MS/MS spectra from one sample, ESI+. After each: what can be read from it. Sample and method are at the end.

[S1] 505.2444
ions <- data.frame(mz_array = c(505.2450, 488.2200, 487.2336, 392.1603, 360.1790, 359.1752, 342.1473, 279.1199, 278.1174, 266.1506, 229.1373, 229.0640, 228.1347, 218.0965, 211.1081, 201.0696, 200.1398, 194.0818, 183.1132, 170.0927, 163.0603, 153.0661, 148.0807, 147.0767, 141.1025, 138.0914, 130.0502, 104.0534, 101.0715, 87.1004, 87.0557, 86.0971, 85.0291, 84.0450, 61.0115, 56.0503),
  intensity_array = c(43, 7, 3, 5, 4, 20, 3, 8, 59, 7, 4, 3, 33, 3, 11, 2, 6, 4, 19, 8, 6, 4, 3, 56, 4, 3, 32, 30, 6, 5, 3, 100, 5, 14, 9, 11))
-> Likely formula C20H36N6O7S ([M+H]+, ion C20H37N6O7S+). Likely class: Polypeptides. Elutes at 5.6 min.
Candidates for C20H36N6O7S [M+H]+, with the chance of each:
  CSCCC(NC(=O)C(CC(N)=O)NC(=O)C(N)CC(C)C)C(=O)NC(CCC(N)=O)C(=O)O (in silico): 16%
  something else: 84%
Peak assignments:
  56.0503 = C3H6N+
  61.0115 = C2H5S+
  84.0450 = C4H6NO+
  85.0291 = C4H5O2+
  86.0971 = C5H12N+
  101.0715 = C4H9N2O+
  104.0534 = C4H10NS+
  130.0502 = C5H8NO3+
  141.1025 = C7H13N2O+
  147.0767 = C5H11N2O3+
  153.0661 = C7H9N2O2+
  163.0603 = C6H11O5+
  170.0927 = C7H12N3O2+
  183.1132 = C9H15N2O2+
  200.1398 = C9H18N3O2+
  211.1081 = C10H15N2O3+
  228.1347 = C10H18N3O3+
  266.1506 = C13H20N3O3+
  278.1174 = C10H20N3O4S+
  488.2200 = C20H34N5O7S+ loss of NH3
  505.2450 = C20H37N6O7S+ (precursor)

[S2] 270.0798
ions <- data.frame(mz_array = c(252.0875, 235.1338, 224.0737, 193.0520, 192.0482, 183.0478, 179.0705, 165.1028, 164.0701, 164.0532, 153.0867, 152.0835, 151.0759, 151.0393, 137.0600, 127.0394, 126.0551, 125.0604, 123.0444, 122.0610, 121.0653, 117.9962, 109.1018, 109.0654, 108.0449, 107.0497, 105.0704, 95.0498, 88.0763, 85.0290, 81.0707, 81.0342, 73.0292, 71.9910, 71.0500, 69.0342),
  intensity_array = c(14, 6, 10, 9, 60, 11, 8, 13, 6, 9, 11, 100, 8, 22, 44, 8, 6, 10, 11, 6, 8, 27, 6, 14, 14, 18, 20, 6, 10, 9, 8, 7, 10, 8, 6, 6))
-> Likely formula C12H15NO4S ([M+H]+, ion C12H16NO4S+). Elutes at 5.5 min.
Peak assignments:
  69.0342 = C4H5O+
  71.0500 = C4H7O+ loss of C8H9NO3S
  71.9910 = C2H2NS+ loss of C10H14O4
  73.0292 = C3H5O2+ loss of C9H11NO2S
  81.0342 = C5H5O+ loss of C7H11NO3S
  81.0707 = C6H9+ loss of C6H7NO4S
  85.0290 = C4H5O2+ loss of C8H11NO2S
  88.0763 = C4H10NO+ loss of C8H6O3S
  95.0498 = C6H7O+ loss of C6H9NO3S
  105.0704 = C8H9+ loss of C4H7NO4S
  107.0497 = C7H7O+ loss of C5H9NO3S
  108.0449 = C6H6NO+ loss of C6H10O3S
  109.0654 = C7H9O+ loss of C5H7NO3S
  109.1018 = C8H13+ loss of C4H3NO4S
  117.9962 = C3H4NO2S+ loss of C9H12O2
  121.0653 = C8H9O+ loss of C4H7NO3S
  122.0610 = C7H8NO+ loss of C5H8O3S
  123.0444 = C7H7O2+ loss of C5H9NO2S
  125.0604 = C7H9O2+ loss of C5H7NO2S
  126.0551 = C6H8NO2+ loss of C6H8O2S
  127.0394 = C6H7O3+ loss of C6H9NOS
  137.0600 = C8H9O2+ loss of C4H7NO2S
  151.0393 = C8H7O3+ loss of C4H9NOS
  151.0759 = C9H11O2+ loss of C3H5NO2S
  152.0835 = C9H12O2+•
  164.0532 = C9H10NS+ loss of C3H6O4
  179.0705 = C10H11O3+ loss of C2H5NOS
  183.0478 = C9H11O2S+ loss of C3H5NO2
  192.0482 = C10H10NOS+ loss of C2H6O3

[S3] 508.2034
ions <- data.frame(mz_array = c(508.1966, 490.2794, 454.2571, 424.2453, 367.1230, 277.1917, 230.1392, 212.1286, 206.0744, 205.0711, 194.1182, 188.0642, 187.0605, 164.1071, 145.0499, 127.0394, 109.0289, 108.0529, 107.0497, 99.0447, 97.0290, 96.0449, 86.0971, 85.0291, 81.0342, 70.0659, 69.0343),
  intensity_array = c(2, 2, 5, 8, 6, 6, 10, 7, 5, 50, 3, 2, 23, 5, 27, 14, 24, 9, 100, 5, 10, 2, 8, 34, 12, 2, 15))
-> Likely formula C21H30O13 ([M+NH4]+, ion C21H34NO13+). Elutes at 5.7 min.
Peak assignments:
  69.0343 = C4H5O+
  81.0342 = C5H5O+
  85.0291 = C4H5O2+
  97.0290 = C5H5O2+
  99.0447 = C5H7O2+
  107.0497 = C7H7O+
  109.0289 = C6H5O2+
  127.0394 = C6H7O3+
  145.0499 = C6H9O4+
  164.1071 = C10H14NO+
  187.0605 = C8H11O5+
  205.0711 = C8H13O6+
  212.1286 = C11H18NO3+
  230.1392 = C11H20NO4+

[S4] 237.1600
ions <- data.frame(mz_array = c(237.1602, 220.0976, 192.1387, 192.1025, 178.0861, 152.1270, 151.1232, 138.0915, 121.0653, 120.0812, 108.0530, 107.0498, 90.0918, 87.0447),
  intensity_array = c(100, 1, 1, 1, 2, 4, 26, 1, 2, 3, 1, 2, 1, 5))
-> Ion formula C13H21N2O2+; adduct and structure open. Elutes at 5.6 min.
Peak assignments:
  87.0447 = C4H7O2+ loss of C9H14N2
  107.0498 = C7H7O+ loss of C6H14N2O
  120.0812 = C8H10N+ loss of C5H11NO2
  121.0653 = C8H9O+ loss of C5H12N2O
  151.1232 = C9H15N2+ loss of C4H6O2
  178.0861 = C10H12NO2+ loss of C3H9N
  237.1602 = C13H21N2O2+ (precursor)

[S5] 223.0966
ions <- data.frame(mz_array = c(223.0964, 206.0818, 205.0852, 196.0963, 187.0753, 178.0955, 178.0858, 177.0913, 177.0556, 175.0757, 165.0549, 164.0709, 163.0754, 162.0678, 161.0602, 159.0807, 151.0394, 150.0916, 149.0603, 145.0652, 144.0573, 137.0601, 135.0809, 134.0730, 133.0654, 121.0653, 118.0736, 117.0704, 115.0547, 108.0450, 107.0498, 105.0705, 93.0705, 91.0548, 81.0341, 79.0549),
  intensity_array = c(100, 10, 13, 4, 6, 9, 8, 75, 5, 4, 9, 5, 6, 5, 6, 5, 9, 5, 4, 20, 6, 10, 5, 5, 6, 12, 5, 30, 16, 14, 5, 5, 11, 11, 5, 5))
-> Likely formula C12H14O4 ([M+H]+, ion C12H15O4+). Elutes at 5.6 min.
Peak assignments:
  79.0549 = C6H7+ loss of C6H8O4
  81.0341 = C5H5O+ loss of C7H10O3
  91.0548 = C7H7+ loss of C5H8O4
  93.0705 = C7H9+ loss of C5H6O4
  105.0705 = C8H9+ loss of C4H6O4
  107.0498 = C7H7O+ loss of C5H8O3
  115.0547 = C9H7+ loss of C3H8O4
  117.0704 = C9H9+ loss of C3H6O4
  121.0653 = C8H9O+ loss of C4H6O3
  133.0654 = C9H9O+ loss of C3H6O3
  135.0809 = C9H11O+ loss of C3H4O3
  137.0601 = C8H9O2+ loss of C4H6O2
  145.0652 = C10H9O+ loss of C2H6O3
  149.0603 = C9H9O2+ loss of C3H6O2
  151.0394 = C8H7O3+ loss of C4H8O
  159.0807 = C11H11O+ loss of CH2O2 + H2O
  161.0602 = C10H9O2+ loss of C2H6O2
  163.0754 = C10H11O2+ loss of C2H4O2
  165.0549 = C9H9O3+ loss of C3H6O
  175.0757 = C11H11O2+ loss of CH4O2
  177.0556 = C10H9O3+ loss of C2H6O
  177.0913 = C11H13O2+ loss of CH2O2
  187.0753 = C12H11O2+ loss of 2 H2O
  223.0964 = C12H15O4+ (precursor)

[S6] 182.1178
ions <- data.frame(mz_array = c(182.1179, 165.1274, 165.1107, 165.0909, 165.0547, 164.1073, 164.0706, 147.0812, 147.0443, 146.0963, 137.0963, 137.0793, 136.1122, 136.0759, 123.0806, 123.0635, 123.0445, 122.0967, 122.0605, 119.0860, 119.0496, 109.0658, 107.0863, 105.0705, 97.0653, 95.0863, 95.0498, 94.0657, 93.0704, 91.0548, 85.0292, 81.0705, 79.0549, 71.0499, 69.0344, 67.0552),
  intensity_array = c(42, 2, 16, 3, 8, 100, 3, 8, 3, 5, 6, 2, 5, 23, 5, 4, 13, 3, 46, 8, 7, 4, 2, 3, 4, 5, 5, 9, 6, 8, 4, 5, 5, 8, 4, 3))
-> Likely formula C10H15NO2 ([M+H]+, ion C10H16NO2+). Elutes at 5.6 min.
Peak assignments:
  69.0344 = C4H5O+ loss of C6H11NO
  71.0499 = C4H7O+ loss of C6H9NO
  79.0549 = C6H7+ loss of C4H9NO2
  81.0705 = C6H9+ loss of C4H7NO2
  91.0548 = C7H7+ loss of C3H9NO2
  93.0704 = C7H9+ loss of C3H7NO2
  94.0657 = C6H8N+ loss of C4H8O2
  95.0498 = C6H7O+ loss of C4H9NO
  95.0863 = C7H11+ loss of C3H5NO2
  97.0653 = C6H9O+ loss of C4H7NO
  119.0496 = C8H7O+ loss of C2H9NO
  119.0860 = C9H11+ loss of CH5NO2
  122.0605 = C7H8NO+ loss of C3H8O
  123.0445 = C7H7O2+ loss of C3H9N
  123.0806 = C8H11O+ loss of C2H5NO
  136.0759 = C8H10NO+ loss of C2H6O
  136.1122 = C9H14N+ loss of CH2O2
  137.0963 = C9H13O+ loss of CH3NO
  146.0963 = C10H12N+ loss of 2 H2O
  147.0812 = C10H11O+ loss of H2O + NH3
  164.1073 = C10H14NO+ loss of H2O
  182.1179 = C10H16NO2+ (precursor)

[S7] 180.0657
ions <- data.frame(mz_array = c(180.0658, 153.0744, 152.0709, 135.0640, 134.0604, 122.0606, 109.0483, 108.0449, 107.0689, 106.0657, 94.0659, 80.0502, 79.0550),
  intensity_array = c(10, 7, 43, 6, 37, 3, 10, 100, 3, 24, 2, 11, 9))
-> Ion formula C9H10NO3+; adduct and structure open. Elutes at 5.7 min.
Candidates, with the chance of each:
  2-[2-formyl-5-(hydroxymethyl)pyrrol-1-yl]propanoic acid, CC(C(=O)O)n1c(C=O)ccc1CO as [M+H-H2O]+ (in silico): 17%
  CC1C(=O)OCc2ccc(C=O)n21 as [M+H]+: 4%
  something else: 79%
Peak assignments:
  79.0550 = C6H7+ loss of C3H3NO3
  80.0502 = C5H6N+ loss of C4H4O3
  106.0657 = C7H8N+ loss of C2H2O3
  108.0449 = C6H6NO+ loss of C3H4O2
  134.0604 = C8H8NO+ loss of CH2O2
  152.0709 = C8H10NO2+ loss of CO
  180.0658 = C9H10NO3+ (precursor)

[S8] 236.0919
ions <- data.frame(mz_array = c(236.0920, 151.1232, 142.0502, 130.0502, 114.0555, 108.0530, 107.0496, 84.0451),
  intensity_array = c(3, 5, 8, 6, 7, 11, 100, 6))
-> Ion formula C12H14NO4+; adduct and structure open. Elutes at 5.6 min.
Peak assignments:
  84.0451 = C4H6NO+ loss of C8H8O3
  107.0496 = C7H7O+ loss of C5H7NO3
  114.0555 = C5H8NO2+ loss of C7H6O2
  130.0502 = C5H8NO3+ loss of C7H6O
  142.0502 = C6H8NO3+ loss of C6H6O
  236.0920 = C12H14NO4+ (precursor)

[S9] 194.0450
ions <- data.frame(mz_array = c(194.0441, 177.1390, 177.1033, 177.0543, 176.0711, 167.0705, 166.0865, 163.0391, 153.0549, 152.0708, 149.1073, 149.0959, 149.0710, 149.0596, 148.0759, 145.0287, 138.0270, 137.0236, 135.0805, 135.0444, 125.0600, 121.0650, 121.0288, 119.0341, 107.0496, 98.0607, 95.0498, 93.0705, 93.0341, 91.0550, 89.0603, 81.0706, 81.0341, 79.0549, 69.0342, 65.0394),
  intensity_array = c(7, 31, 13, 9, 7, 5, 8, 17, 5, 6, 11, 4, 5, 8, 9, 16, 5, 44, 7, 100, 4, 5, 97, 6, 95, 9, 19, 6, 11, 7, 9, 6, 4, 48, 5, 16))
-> Ion formula C9H8NO4+; adduct and structure open. Elutes at 5.7 min.
Peak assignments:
  65.0394 = C5H5+ loss of C4H3NO4
  69.0342 = C4H5O+ loss of C5H3NO3
  79.0549 = C6H7+ loss of C3HNO4
  81.0341 = C5H5O+ loss of C4H3NO3
  91.0550 = C7H7+ loss of C2HNO4
  93.0341 = C6H5O+ loss of C3H3NO3
  95.0498 = C6H7O+ loss of C3HNO3
  107.0496 = C7H7O+ loss of C2HNO3
  121.0288 = C7H5O2+ loss of C2H3NO2
  135.0444 = C8H7O2+ loss of CHNO2
  137.0236 = C7H5O3+ loss of C2H3NO
  194.0441 = C9H8NO4+ (precursor)

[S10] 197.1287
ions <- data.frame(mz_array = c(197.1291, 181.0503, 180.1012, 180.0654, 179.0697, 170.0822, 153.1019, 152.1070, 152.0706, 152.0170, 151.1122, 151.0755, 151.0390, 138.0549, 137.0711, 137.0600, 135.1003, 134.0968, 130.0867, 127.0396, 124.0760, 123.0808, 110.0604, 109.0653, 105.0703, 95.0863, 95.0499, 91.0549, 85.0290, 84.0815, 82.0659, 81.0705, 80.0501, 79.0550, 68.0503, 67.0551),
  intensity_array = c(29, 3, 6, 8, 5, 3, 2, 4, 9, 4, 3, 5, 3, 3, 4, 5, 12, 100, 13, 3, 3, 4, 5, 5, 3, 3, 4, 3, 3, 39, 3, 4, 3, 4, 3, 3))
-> Ion formula C10H17N2O2+; adduct and structure open. Likely class: Carboxylic acids and derivatives. Elutes at 5.7 min.
Peak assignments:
  84.0815 = C5H10N+ loss of C5H7NO2
  109.0653 = C7H9O+ loss of C3H8N2O
  110.0604 = C6H8NO+ loss of C4H9NO
  123.0808 = C8H11O+ loss of C2H6N2O
  130.0867 = C6H12NO2+ loss of C4H5N
  134.0968 = C9H12N+ loss of CH5NO2
  137.0600 = C8H9O2+ loss of C2H8N2
  151.0755 = C9H11O2+ loss of CH6N2
  152.0706 = C8H10NO2+ loss of C2H7N
  197.1291 = C10H17N2O2+ (precursor)

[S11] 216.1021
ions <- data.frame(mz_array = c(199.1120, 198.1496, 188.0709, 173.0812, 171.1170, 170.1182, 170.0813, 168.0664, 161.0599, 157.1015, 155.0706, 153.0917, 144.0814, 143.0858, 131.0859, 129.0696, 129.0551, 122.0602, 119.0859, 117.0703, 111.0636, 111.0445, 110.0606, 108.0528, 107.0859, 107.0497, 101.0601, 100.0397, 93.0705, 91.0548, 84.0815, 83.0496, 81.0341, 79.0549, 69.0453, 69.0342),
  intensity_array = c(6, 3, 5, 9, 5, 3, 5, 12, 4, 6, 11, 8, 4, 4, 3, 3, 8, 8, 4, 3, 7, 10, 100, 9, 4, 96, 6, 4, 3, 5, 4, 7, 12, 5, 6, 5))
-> Likely formula C13H13NO2 ([M+H]+, ion C13H14NO2+). Elutes at 5.6 min.
Peak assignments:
  69.0342 = C4H5O+ loss of C9H9NO
  79.0549 = C6H7+ loss of C7H7NO2
  81.0341 = C5H5O+ loss of C8H9NO
  83.0496 = C5H7O+ loss of C8H7NO
  84.0815 = C5H10N+ loss of C8H4O2
  91.0548 = C7H7+ loss of C6H7NO2
  100.0397 = C4H6NO2+ loss of C9H8
  101.0601 = C5H9O2+ loss of C8H5N
  107.0497 = C7H7O+ loss of C6H7NO
  110.0606 = C6H8NO+ loss of C7H6O
  111.0445 = C6H7O2+ loss of C7H7N
  119.0859 = C9H11+ loss of C4H3NO2
  122.0602 = C7H8NO+ loss of C6H6O
  143.0858 = C11H11+ loss of C2H3NO2
  144.0814 = C10H10N+ loss of C3H4O2
  157.1015 = C12H13+ loss of CHNO2
  161.0599 = C10H9O2+ loss of C3H5N
  188.0709 = C11H10NO2+ loss of C2H4

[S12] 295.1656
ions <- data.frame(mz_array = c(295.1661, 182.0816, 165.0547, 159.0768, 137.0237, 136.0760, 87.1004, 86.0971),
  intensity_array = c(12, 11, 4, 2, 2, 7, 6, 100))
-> Ion formula C15H23N2O4+; adduct and structure open. Likely class: Carboxylic acids and derivatives. Elutes at 5.7 min.
Peak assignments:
  86.0971 = C5H12N+
  136.0760 = C8H10NO+ loss of C7H13NO3
  165.0547 = C9H9O3+ loss of C6H14N2O
  182.0816 = C9H12NO3+ loss of C6H11NO
  295.1661 = C15H23N2O4+ (precursor)

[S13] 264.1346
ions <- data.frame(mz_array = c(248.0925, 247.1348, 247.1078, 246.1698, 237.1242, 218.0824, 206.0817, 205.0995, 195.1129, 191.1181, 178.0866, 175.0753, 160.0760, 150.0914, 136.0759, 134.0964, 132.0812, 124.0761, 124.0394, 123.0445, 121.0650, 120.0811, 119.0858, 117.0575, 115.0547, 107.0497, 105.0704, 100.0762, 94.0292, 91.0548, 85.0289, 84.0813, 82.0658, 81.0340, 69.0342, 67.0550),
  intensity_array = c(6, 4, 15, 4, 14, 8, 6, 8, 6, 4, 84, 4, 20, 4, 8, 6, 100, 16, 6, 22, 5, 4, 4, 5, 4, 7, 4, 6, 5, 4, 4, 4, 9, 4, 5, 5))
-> Ion formula probably C13H18N3O3+. Elutes at 5.6 min.
Peak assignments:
  67.0550 = C5H7+ loss of C8H11N3O3
  69.0342 = C4H5O+ loss of C9H13N3O2
  81.0340 = C5H5O+ loss of C8H13N3O2
  82.0658 = C5H8N+ loss of C8H10N2O3
  91.0548 = C7H7+ loss of C6H11N3O3
  94.0292 = C5H4NO+ loss of C8H14N2O2
  100.0762 = C5H10NO+ loss of C8H8N2O2
  105.0704 = C8H9+ loss of C5H9N3O3
  107.0497 = C7H7O+ loss of C6H11N3O2
  115.0547 = C9H7+ loss of C4H11N3O3
  120.0811 = C8H10N+ loss of C5H8N2O3
  121.0650 = C8H9O+ loss of C5H9N3O2
  123.0445 = C7H7O2+ loss of C6H11N3O
  124.0394 = C6H6NO2+ loss of C7H12N2O
  124.0761 = C7H10NO+ loss of C6H8N2O2
  132.0812 = C9H10N+ loss of C4H8N2O3
  134.0964 = C9H12N+ loss of C4H6N2O3
  136.0759 = C8H10NO+ loss of C5H8N2O2
  160.0760 = C10H10NO+ loss of C3H8N2O2
  178.0866 = C10H12NO2+ loss of C3H6N2O
  191.1181 = C11H15N2O+ loss of C2H3NO2
  195.1129 = C10H15N2O2+ loss of C3H3NO
  206.0817 = C11H12NO3+ loss of C2H6N2
  218.0824 = C12H12NO3+ loss of CH6N2
  237.1242 = C12H17N2O3+ loss of HCN
  247.1078 = C13H15N2O3+ loss of NH3

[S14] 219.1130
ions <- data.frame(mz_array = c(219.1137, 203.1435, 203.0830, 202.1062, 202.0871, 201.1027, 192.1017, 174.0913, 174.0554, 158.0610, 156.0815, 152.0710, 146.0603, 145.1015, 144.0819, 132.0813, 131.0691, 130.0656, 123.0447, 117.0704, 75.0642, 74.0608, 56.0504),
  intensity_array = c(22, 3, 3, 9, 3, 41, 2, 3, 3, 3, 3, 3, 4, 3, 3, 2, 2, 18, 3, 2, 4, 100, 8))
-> Likely formula C12H14N2O2 ([M+H]+, ion C12H15N2O2+). Elutes at 5.6 min.
Candidates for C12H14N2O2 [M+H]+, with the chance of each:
  2-(2-hydroxyethylamino)-1-(1H-indol-3-yl)ethanone, O=C(CNCCO)c1c[nH]c2ccccc12: 37%
  something else: 63%
Peak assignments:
  56.0504 = C3H6N+ loss of C9H9NO2
  74.0608 = C3H8NO+ loss of C9H7NO
  130.0656 = C9H8N+ loss of C3H7NO2
  201.1027 = C12H13N2O+ loss of H2O
  219.1137 = C12H15N2O2+ (precursor)

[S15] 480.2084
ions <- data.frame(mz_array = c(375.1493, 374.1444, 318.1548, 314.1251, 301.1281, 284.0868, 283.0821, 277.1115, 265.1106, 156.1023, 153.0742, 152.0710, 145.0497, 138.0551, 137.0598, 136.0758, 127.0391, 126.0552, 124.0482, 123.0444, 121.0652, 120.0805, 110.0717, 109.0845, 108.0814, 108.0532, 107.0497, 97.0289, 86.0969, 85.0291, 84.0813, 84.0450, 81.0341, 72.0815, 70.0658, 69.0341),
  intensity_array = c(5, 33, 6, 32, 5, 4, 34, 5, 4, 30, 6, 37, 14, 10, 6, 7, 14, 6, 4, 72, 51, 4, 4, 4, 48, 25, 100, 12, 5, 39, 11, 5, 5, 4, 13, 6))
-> Ion formula C20H34NO12+; adduct and structure open. Elutes at 5.6 min.
Peak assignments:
  69.0341 = C4H5O+
  81.0341 = C5H5O+
  85.0291 = C4H5O2+
  97.0289 = C5H5O2+
  107.0497 = C7H7O+
  121.0652 = C8H9O+
  123.0444 = C7H7O2+
  127.0391 = C6H7O3+
  137.0598 = C8H9O2+
  145.0497 = C6H9O4+
  152.0710 = C8H10NO2+
  156.1023 = C8H14NO2+
  314.1251 = C14H20NO7+ loss of C6H14O5

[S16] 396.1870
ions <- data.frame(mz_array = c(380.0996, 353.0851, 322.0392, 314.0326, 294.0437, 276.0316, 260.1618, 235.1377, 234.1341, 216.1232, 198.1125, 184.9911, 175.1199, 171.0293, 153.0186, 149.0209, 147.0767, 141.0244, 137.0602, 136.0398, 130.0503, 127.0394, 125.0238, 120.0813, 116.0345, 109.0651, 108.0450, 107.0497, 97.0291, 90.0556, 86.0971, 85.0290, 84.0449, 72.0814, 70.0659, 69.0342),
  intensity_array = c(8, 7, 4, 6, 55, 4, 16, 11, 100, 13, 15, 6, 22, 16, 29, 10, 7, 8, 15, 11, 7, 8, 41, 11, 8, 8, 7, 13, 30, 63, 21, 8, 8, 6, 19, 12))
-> Likely formula C16H29NO10 ([M+H]+, ion C16H30NO10+). Likely class: Fatty Acyls. Elutes at 5.5 min.
Peak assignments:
  69.0342 = C4H5O+
  70.0659 = C4H8N+
  72.0814 = C4H10N+
  84.0449 = C4H6NO+
  85.0290 = C4H5O2+
  86.0971 = C5H12N+
  90.0556 = C3H8NO2+
  97.0291 = C5H5O2+
  107.0497 = C7H7O+
  108.0450 = C6H6NO+
  109.0651 = C7H9O+
  116.0345 = C4H6NO3+
  120.0813 = C8H10N+
  125.0238 = C6H5O3+
  127.0394 = C6H7O3+
  130.0503 = C5H8NO3+
  136.0398 = C7H6NO2+
  137.0602 = C8H9O2+
  153.0186 = C7H5O4+
  171.0293 = C7H7O5+
  198.1125 = C10H16NO3+ loss of C6H14O7
  216.1232 = C10H18NO4+ loss of C6H12O6
  234.1341 = C10H20NO5+ loss of C6H10O5

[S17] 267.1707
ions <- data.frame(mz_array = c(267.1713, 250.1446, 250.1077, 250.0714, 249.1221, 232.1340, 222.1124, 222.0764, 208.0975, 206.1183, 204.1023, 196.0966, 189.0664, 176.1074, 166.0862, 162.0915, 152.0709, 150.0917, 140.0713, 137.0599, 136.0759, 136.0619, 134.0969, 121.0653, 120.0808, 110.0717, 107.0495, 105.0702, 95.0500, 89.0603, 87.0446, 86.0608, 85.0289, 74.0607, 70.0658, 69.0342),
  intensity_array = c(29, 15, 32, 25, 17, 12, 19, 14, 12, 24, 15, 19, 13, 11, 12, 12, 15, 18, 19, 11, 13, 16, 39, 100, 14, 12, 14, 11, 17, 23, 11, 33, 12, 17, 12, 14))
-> Ion formula probably C14H23N2O3+. Elutes at 5.6 min.
Peak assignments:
  69.0342 = C4H5O+ loss of C10H18N2O2
  70.0658 = C4H8N+ loss of C10H15NO3
  74.0607 = C3H8NO+ loss of C11H15NO2
  85.0289 = C4H5O2+ loss of C10H18N2O
  86.0608 = C4H8NO+ loss of C10H15NO2
  87.0446 = C4H7O2+ loss of C10H16N2O
  95.0500 = C6H7O+ loss of C8H16N2O2
  105.0702 = C8H9+ loss of C6H14N2O3
  107.0495 = C7H7O+ loss of C7H16N2O2
  120.0808 = C8H10N+ loss of C6H13NO3
  121.0653 = C8H9O+ loss of C6H14N2O2
  134.0969 = C9H12N+ loss of C5H11NO3
  136.0759 = C8H10NO+ loss of C6H13NO2
  137.0599 = C8H9O2+ loss of C6H14N2O
  140.0713 = C7H10NO2+ loss of C7H13NO
  150.0917 = C9H12NO+ loss of C5H11NO2
  152.0709 = C8H10NO2+ loss of C6H13NO
  162.0915 = C10H12NO+ loss of C4H11NO2
  166.0862 = C9H12NO2+ loss of C5H11NO
  176.1074 = C11H14NO+ loss of C3H9NO2
  204.1023 = C12H14NO2+ loss of C2H9NO
  206.1183 = C12H16NO2+ loss of C2H7NO
  208.0975 = C11H14NO3+ loss of C3H9N
  232.1340 = C14H18NO2+ loss of H2O + NH3
  250.1446 = C14H20NO3+ loss of NH3
  267.1713 = C14H23N2O3+ (precursor)

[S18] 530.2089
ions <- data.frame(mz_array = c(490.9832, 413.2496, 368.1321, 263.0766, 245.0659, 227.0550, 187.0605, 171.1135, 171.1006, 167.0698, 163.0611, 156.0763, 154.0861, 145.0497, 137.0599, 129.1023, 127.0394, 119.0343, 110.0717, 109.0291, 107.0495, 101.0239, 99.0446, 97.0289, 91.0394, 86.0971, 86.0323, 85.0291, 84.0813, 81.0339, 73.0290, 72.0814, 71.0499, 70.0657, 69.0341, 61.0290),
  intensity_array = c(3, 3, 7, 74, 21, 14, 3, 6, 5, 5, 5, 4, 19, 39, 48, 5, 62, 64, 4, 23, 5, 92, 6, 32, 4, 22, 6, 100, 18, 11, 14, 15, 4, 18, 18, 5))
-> Ion formula C20H36NO15+; adduct and structure open. Elutes at 5.7 min.
Peak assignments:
  61.0290 = C2H5O2+
  69.0341 = C4H5O+
  73.0290 = C3H5O2+
  81.0339 = C5H5O+
  85.0291 = C4H5O2+
  91.0394 = C3H7O3+
  97.0289 = C5H5O2+
  99.0446 = C5H7O2+
  101.0239 = C4H5O3+
  107.0495 = C7H7O+
  109.0291 = C6H5O2+
  119.0343 = C4H7O4+
  127.0394 = C6H7O3+
  137.0599 = C8H9O2+
  145.0497 = C6H9O4+
  154.0861 = C8H12NO2+
  163.0611 = C6H11O5+
  227.0550 = C10H11O6+
  245.0659 = C10H13O7+
  263.0766 = C10H15O8+

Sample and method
Organism: Cyrtopodium glutiniferum
MS platform: Q Exactive Plus
Preparation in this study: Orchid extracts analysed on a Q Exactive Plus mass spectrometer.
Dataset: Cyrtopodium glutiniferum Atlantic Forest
